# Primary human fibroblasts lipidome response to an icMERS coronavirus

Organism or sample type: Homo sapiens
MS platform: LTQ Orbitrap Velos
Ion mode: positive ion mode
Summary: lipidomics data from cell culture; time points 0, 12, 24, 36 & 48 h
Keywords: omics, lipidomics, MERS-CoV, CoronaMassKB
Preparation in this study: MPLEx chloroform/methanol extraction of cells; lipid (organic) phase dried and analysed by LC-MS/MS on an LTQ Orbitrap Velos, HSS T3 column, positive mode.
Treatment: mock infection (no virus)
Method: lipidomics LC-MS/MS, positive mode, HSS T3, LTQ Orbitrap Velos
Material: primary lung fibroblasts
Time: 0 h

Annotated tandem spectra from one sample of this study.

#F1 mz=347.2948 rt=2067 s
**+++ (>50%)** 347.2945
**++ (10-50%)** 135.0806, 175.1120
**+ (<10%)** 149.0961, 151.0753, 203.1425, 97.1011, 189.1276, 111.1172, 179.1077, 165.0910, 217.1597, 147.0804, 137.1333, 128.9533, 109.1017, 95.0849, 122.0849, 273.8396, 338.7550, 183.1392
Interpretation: Ion formula C23H39O2+; adduct and structure open. (p = 0.93).
Annotated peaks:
347.2945: C23H39O2+ (precursor)
217.1597: C15H21O+
203.1425: C14H19O+
189.1276: C13H17O+
179.1077: C11H15O2+
175.1120: C12H15O+
165.0910: C10H13O2+
151.0753: C9H11O2+
149.0961: C10H13O+
147.0804: C10H11O+
137.1333: C10H17+
135.0806: C9H11O+
111.1172: C8H15+
109.1017: C8H13+
97.1011: C7H13+
95.0849: C7H11+

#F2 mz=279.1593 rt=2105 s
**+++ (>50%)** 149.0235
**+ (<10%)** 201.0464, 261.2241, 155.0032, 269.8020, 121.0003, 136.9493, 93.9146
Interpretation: Ion C16H23O4+, likely [M+H]+ of C16H22O4; structure open. Likely class: Benzene and substituted derivatives. (p = 0.93).
Annotated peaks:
149.0235: C8H5O3+
Chance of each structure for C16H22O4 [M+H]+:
Octyl hydrogen phthalate, CCCCCCCCOC(=O)c1ccccc1C(=O)O: 30%
Diisobutyl phthalate, CC(C)COC(=O)c1ccccc1C(=O)OCC(C)C: 7%
Dibutyl phthalate, CCCCOC(=O)c1ccccc1C(=O)OCCCC: 5%
2-Methyl butyl propyl phthalate, CCCOC(=O)c1ccccc1C(=O)OCC(C)CC: 3%
other: 55%

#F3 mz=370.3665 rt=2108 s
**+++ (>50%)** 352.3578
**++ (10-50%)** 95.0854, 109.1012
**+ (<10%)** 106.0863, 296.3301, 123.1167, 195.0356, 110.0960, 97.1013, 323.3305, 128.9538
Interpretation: Ion C23H48NO2+, likely [M+H]+ of C23H47NO2; structure open. (p = 0.92).
Annotated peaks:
352.3578: C23H46NO+ (H2O lost)
296.3301: C20H42N+ (C3H6O2 lost)
123.1167: C9H15+
110.0960: C7H12N+
109.1012: C8H13+
106.0863: C4H12NO2+
95.0854: C7H11+

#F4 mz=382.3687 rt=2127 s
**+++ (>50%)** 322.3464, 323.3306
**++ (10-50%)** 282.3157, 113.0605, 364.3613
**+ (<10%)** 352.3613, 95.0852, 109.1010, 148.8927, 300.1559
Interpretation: Ion C24H48NO2+, likely [M+H]+ of C24H47NO2; structure open. (p = 0.93).
Annotated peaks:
323.3306: C22H43O+ (C2H5NO lost)
322.3464: C22H44N+ (C2H4O2 lost)
282.3157: C19H40N+
113.0605: C6H9O2+
109.1010: C8H13+
95.0852: C7H11+

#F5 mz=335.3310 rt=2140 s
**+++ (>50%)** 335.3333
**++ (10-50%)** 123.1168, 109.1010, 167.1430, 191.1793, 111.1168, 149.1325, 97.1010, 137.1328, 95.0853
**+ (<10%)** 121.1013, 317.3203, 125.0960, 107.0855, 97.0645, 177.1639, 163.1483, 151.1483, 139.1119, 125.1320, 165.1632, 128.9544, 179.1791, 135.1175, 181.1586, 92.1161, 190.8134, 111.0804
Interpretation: Ion formula C23H43O+; adduct and structure open. (p = 1.00).
Annotated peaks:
335.3333: C23H43O+ (precursor)
317.3203: C23H41+ (H2O lost)
191.1793: C14H23+
181.1586: C12H21O+
179.1791: C13H23+
177.1639: C13H21+
167.1430: C11H19O+
165.1632: C12H21+
163.1483: C12H19+
151.1483: C11H19+
149.1325: C11H17+
139.1119: C9H15O+
137.1328: C10H17+
135.1175: C10H15+
125.1320: C9H17+
125.0960: C8H13O+
123.1168: C9H15+
121.1013: C9H13+
111.1168: C8H15+
111.0804: C7H11O+
109.1010: C8H13+
107.0855: C8H11+
97.1010: C7H13+
97.0645: C6H9O+
95.0853: C7H11+

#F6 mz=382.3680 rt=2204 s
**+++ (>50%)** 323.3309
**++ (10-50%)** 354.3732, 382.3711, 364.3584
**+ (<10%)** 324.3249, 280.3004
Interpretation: Ion C24H48NO2+, likely [M+H]+ of C24H47NO2; structure open. (p = 0.92).
Annotated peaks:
382.3711: C24H48NO2+ (precursor)
364.3584: C24H46NO+ (H2O lost)
354.3732: C23H48NO+ (CO lost)
324.3249: C21H42NO+ (C3H6O lost)
323.3309: C22H43O+ (C2H5NO lost)
280.3004: C19H38N+

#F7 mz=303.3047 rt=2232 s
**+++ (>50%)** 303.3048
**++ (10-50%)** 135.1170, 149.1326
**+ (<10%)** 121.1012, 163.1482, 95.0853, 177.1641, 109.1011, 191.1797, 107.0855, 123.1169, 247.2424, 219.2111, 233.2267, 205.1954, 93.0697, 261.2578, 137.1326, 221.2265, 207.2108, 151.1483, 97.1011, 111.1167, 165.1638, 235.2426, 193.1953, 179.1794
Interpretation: Ion formula C22H39+; adduct and structure open. (p = 1.00).
Annotated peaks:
303.3048: C22H39+ (precursor)
261.2578: C19H33+ (C3H6 lost)
247.2424: C18H31+ (C4H8 lost)
235.2426: C17H31+ (C5H8 lost)
233.2267: C17H29+ (C5H10 lost)
221.2265: C16H29+ (C6H10 lost)
219.2111: C16H27+ (C6H12 lost)
207.2108: C15H27+ (C7H12 lost)
205.1954: C15H25+ (C7H14 lost)
193.1953: C14H25+
191.1797: C14H23+
177.1641: C13H21+
165.1638: C12H21+
163.1482: C12H19+
151.1483: C11H19+
149.1326: C11H17+
137.1326: C10H17+
135.1170: C10H15+
123.1169: C9H15+
121.1012: C9H13+
111.1167: C8H15+
109.1011: C8H13+
107.0855: C8H11+
97.1011: C7H13+
95.0853: C7H11+
93.0697: C7H9+
Chance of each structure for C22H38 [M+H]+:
CCC=CCC=CCC=CCC=CCCCCCCCCC (in silico): 11%
other: 89%

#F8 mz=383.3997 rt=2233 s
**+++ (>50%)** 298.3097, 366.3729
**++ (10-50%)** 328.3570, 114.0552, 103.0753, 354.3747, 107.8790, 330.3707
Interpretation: Ion C24H51N2O+, likely [M+H]+ of C24H50N2O; structure open. (p = 0.75).
Annotated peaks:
366.3729: C24H48NO+ (NH3 lost)
354.3747: C23H48NO+ (CH3N lost)
328.3570: C21H46NO+ (C3H5N lost)
298.3097: C19H40NO+ (C5H11N lost)
Chance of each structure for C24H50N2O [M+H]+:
CCCCCCCCCCCCCCCCCCNCCCCNC(C)=O: 11%
CCCCCCCCCCCCCCCCCCC(=O)NCCCCCN (in silico): 7%
N-(2-aminoethyl)docosanamide, CCCCCCCCCCCCCCCCCCCCCC(=O)NCCN: 4%
other: 78%

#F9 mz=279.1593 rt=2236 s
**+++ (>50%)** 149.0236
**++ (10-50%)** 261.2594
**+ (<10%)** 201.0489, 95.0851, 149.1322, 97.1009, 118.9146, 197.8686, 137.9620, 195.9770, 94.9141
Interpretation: Ion C16H23O4+, likely [M+H]+ of C16H22O4; structure open. Likely class: Benzene and substituted derivatives. (p = 0.96).
Annotated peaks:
149.1322: C11H17+
149.0236: C8H5O3+
97.1009: C7H13+
95.0851: C7H11+
Chance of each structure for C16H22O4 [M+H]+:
Dibutyl phthalate, CCCCOC(=O)c1ccccc1C(=O)OCCCC: 30%
Octyl hydrogen phthalate, CCCCCCCCOC(=O)c1ccccc1C(=O)O: 4%
Diisobutyl phthalate, CC(C)COC(=O)c1ccccc1C(=O)OCC(C)C: 4%
other: 62%

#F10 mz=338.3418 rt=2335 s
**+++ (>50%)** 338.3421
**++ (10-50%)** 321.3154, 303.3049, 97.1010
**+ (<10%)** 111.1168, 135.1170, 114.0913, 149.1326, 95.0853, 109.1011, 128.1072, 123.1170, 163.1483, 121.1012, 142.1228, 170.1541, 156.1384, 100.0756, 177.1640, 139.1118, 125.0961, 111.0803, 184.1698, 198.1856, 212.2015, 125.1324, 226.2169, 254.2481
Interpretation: Lipid FA 22:1 amide (C22H43NO, [M+H]+), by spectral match. Belongs to fatty acid amide.
Annotated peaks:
338.3421: C22H44NO+ (precursor)
321.3154: C22H41O+ (NH3 lost)
303.3049: C22H39+ (H2O + NH3 lost)
254.2481: C16H32NO+ (C6H12 lost)
226.2169: C14H28NO+
212.2015: C13H26NO+
198.1856: C12H24NO+
184.1698: C11H22NO+
177.1640: C13H21+
170.1541: C10H20NO+
163.1483: C12H19+
156.1384: C9H18NO+
149.1326: C11H17+
142.1228: C8H16NO+
139.1118: C9H15O+
135.1170: C10H15+
128.1072: C7H14NO+
125.1324: C9H17+
123.1170: C9H15+
121.1012: C9H13+
114.0913: C6H12NO+
111.1168: C8H15+
109.1011: C8H13+
97.1010: C7H13+

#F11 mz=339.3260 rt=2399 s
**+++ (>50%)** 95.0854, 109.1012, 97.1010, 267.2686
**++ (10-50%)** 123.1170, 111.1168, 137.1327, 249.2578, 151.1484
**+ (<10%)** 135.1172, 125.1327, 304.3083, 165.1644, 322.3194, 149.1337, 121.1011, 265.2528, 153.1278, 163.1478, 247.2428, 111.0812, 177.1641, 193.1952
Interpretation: Ion C22H43O2+, likely [M+H]+ of C22H42O2; structure open. (p = 0.70).
Annotated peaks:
267.2686: C18H35O+ (C4H8O lost)
265.2528: C18H33O+ (C4H10O lost)
249.2578: C18H33+ (C4H10O2 lost)
165.1644: C12H21+
163.1478: C12H19+
153.1278: C10H17O+
151.1484: C11H19+
137.1327: C10H17+
135.1172: C10H15+
125.1327: C9H17+
123.1170: C9H15+
121.1011: C9H13+
111.1168: C8H15+
109.1012: C8H13+
97.1010: C7H13+
95.0854: C7H11+

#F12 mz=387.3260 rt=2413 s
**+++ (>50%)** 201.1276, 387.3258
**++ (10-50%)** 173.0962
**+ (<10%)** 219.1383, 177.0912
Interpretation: Best ion formula, uncertain: C26H43O2+. (p = 0.64).
Annotated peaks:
387.3258: C26H43O2+ (precursor)
219.1383: C14H19O2+
201.1276: C14H17O+
177.0912: C11H13O2+
173.0962: C12H13O+

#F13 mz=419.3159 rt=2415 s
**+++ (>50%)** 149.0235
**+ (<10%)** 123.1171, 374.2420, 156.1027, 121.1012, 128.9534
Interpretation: Ion formula C26H43O4+; adduct and structure open. Likely class: Benzene and substituted derivatives. (p = 0.94).
Annotated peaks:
149.0235: C8H5O3+
Chance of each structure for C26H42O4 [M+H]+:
Diisononyl phthalate, CC(C)CCCCCCOC(=O)c1ccccc1C(=O)OCCCCCCC(C)C: 13%
Octyl decyl phthalate, CCCCCCCCCCOC(=O)c1ccccc1C(=O)OCCCCCCCC: 5%
1-O-dodecyl 2-O-(4-methylpentyl) benzene-1,2-dicarboxylate, CCCCCCCCCCCCOC(=O)c1ccccc1C(=O)OCCCC(C)C: 4%
Dinonyl phthalate, CCCCCCCCCOC(=O)c1ccccc1C(=O)OCCCCCCCCC: 4%
other: 74%

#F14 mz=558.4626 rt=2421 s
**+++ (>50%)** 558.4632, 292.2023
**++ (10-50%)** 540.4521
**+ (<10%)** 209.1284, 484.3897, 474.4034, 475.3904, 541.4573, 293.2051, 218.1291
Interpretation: Ion C34H60N3O3+, likely [M+H]+ of C34H59N3O3; structure open. (p = 0.95).
Annotated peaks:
558.4632: C34H60N3O3+ (precursor)
540.4521: C34H58N3O2+ (H2O lost)
484.3897: C30H50N3O2+ (C4H10O lost)
475.3904: C29H51N2O3+ (C5H9N lost)
474.4034: C29H52N3O2+ (C5H8O lost)
292.2023: C16H26N3O2+
209.1284: C11H17N2O2+

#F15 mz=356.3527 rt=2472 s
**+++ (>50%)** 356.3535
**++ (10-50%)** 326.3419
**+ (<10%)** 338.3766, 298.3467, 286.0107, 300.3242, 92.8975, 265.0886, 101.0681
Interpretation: Ion formula C22H46NO2+; adduct and structure open. (p = 0.96).
Annotated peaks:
356.3535: C22H46NO2+ (precursor)
326.3419: C21H44NO+ (CH2O lost)
298.3467: C20H44N+ (C2H2O2 lost)

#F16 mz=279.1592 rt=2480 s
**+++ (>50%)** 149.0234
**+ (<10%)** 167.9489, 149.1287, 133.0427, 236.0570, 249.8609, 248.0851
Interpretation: Ion C16H23O4+, likely [M+H]+ of C16H22O4; structure open. Likely class: Benzene and substituted derivatives. (p = 0.90).
Annotated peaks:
149.0234: C8H5O3+
Chance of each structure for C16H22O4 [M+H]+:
Diisobutyl phthalate, CC(C)COC(=O)c1ccccc1C(=O)OCC(C)C: 30%
Dibutyl phthalate, CCCCOC(=O)c1ccccc1C(=O)OCCCC: 6%
Octyl hydrogen phthalate, CCCCCCCCOC(=O)c1ccccc1C(=O)O: 6%
2-Methyl butyl propyl phthalate, CCCOC(=O)c1ccccc1C(=O)OCC(C)CC: 3%
other: 55%

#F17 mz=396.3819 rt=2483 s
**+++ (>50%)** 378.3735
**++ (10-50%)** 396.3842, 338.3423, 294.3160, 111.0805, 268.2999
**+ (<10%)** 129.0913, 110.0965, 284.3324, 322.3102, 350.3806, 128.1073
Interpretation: Best formula C25H49NO2 as [M+H]+; not identified further.
Annotated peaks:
396.3842: C25H50NO2+ (precursor)
378.3735: C25H48NO+ (H2O lost)
338.3423: C22H44NO+ (C3H6O lost)
294.3160: C20H40N+
284.3324: C19H42N+
268.2999: C18H38N+
129.0913: C7H13O2+
111.0805: C7H11O+
110.0965: C7H12N+

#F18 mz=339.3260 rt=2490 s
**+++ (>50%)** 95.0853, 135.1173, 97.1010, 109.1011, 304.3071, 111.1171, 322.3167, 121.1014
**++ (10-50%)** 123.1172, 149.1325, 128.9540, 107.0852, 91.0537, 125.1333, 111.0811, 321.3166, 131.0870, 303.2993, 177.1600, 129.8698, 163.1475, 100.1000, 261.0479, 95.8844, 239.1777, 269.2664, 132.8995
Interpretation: Ion formula C22H43O2+; adduct and structure open. (p = 1.00).
Annotated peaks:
321.3166: C22H41O+ (H2O lost)
163.1475: C12H19+
149.1325: C11H17+
135.1173: C10H15+
125.1333: C9H17+
123.1172: C9H15+
121.1014: C9H13+
111.1171: C8H15+
111.0811: C7H11O+
109.1011: C8H13+
107.0852: C8H11+
97.1010: C7H13+
95.0853: C7H11+
91.0537: C7H7+

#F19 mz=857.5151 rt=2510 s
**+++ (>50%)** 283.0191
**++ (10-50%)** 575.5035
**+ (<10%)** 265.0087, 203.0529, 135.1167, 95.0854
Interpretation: Ion C43H79NaO13P+, likely [M+Na]+ of C43H79O13P; structure open. (p = 0.92).
Annotated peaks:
283.0191: C6H13NaO9P+
265.0087: C6H11NaO8P+
203.0529: C6H12NaO6+
135.1167: C10H15+

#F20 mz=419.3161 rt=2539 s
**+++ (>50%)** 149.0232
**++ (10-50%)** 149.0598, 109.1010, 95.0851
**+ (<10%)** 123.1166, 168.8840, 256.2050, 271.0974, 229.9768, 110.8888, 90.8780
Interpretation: Ion C26H43O4+, likely [M+H]+ of C26H42O4; structure open. Likely class: Benzene and substituted derivatives. (p = 0.95).
Annotated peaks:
149.0598: C9H9O2+
149.0232: C8H5O3+
123.1166: C9H15+
109.1010: C8H13+
95.0851: C7H11+
Chance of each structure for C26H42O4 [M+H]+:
Diisononyl phthalate, CC(C)CCCCCCOC(=O)c1ccccc1C(=O)OCCCCCCC(C)C: 24%
2-(16-methylheptadecoxycarbonyl)benzoic acid, CC(C)CCCCCCCCCCCCCCCOC(=O)c1ccccc1C(=O)O: 7%
2-octadecoxycarbonylbenzoic acid, CCCCCCCCCCCCCCCCCCOC(=O)c1ccccc1C(=O)O: 6%
Octyl decyl phthalate, CCCCCCCCCCOC(=O)c1ccccc1C(=O)OCCCCCCCC: 4%
bis(2,3-dimethylheptan-2-yl) benzene-1,2-dicarboxylate, CCCCC(C)C(C)(C)OC(=O)c1ccccc1C(=O)OC(C)(C)C(C)CCCC: 3%
other: 56%

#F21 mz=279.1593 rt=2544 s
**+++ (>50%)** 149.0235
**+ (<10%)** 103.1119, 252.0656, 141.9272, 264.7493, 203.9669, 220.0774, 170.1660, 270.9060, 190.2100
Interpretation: Ion C16H23O4+, likely [M+H]+ of C16H22O4; structure open. Likely class: Benzene and substituted derivatives. (p = 0.92).
Annotated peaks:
149.0235: C8H5O3+
103.1119: C6H15O+
Chance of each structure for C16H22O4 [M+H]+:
Diisobutyl phthalate, CC(C)COC(=O)c1ccccc1C(=O)OCC(C)C: 30%
Octyl hydrogen phthalate, CCCCCCCCOC(=O)c1ccccc1C(=O)O: 6%
Dibutyl phthalate, CCCCOC(=O)c1ccccc1C(=O)OCCCC: 5%
other: 59%

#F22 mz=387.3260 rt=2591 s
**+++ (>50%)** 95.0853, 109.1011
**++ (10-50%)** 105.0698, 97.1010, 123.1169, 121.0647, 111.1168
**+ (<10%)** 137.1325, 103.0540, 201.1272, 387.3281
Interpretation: Ion formula C26H43O2+; adduct and structure open. (p = 0.99).
Annotated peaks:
387.3281: C26H43O2+ (precursor)
201.1272: C14H17O+
137.1325: C10H17+
123.1169: C9H15+
121.0647: C8H9O+
111.1168: C8H15+
109.1011: C8H13+
105.0698: C8H9+
103.0540: C8H7+
97.1010: C7H13+
95.0853: C7H11+
Chance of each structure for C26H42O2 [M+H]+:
2-phenylethenyl octadecanoate, CCCCCCCCCCCCCCCCCC(=O)OC=Cc1ccccc1: 30%
1-Phenyl-1,3-eicosanedione, CCCCCCCCCCCCCCCCCC(=O)CC(=O)c1ccccc1: 13%
(4-ethenylphenyl) octadecanoate, C=Cc1ccc(OC(=O)CCCCCCCCCCCCCCCCC)cc1: 7%
other: 50%
